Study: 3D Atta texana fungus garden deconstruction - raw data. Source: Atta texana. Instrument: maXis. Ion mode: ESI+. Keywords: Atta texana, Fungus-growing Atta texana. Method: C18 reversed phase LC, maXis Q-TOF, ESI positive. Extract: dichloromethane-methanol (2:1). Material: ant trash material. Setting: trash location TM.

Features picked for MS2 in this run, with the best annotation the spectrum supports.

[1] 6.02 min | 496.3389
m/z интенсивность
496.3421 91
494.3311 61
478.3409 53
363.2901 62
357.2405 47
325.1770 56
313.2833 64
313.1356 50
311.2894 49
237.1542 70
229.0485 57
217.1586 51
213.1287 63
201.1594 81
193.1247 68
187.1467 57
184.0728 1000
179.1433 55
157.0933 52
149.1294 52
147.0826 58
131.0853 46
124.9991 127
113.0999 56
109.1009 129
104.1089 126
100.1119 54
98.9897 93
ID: Fragments: 184.0728 C5H15NO4P+, 124.9991 C2H6O4P+, 109.1009 C8H13+. Composition C24H51NO7P+; not identified further. Class: Glycerophospholipids.

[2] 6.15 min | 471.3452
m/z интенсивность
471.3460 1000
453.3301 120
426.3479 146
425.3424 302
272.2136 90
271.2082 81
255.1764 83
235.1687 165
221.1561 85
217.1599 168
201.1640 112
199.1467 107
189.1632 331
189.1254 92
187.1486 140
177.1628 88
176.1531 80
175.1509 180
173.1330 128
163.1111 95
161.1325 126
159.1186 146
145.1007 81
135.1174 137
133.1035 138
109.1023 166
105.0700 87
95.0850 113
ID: Fragments: 425.3424 C29H45O2+, 189.1632 C14H21+. Composition C30H47O4+; not identified further. Class: Prenol lipids.
Structure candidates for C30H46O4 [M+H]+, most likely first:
enoxolone, CC1(C(=O)O)CCC2(C)CCC3(C)C(=CC(=O)C4C5(C)CCC(O)C(C)(C)C5CCC43C)C2C1 10%
CC1(OC=O)CCC2(C)CCC3(C)C(=CC(=O)C4C5(C)CCC(O)C(C)(C)C5CCC43C)C2C1 4%
Obtusilin, CC1CCC2(C(=O)O)CCC3(C)C(=CC(=O)C4C5(C)CCC(O)C(C)(C)C5CCC43C)C2C1C 4%
not listed 82%

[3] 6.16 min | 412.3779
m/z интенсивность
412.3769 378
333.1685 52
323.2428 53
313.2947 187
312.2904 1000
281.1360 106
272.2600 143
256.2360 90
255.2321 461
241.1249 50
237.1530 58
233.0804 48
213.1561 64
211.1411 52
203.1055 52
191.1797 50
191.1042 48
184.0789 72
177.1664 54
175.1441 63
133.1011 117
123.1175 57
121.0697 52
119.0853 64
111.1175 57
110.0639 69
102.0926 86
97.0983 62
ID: Fragment formulas: 312.2904 C19H38NO2+, 255.2321 C16H31O2+, 133.1011 C10H13+, 123.1175 C9H15+, 119.0853 C9H11+, 111.1175 C8H15+. Composition C25H50NO3+; not identified further.
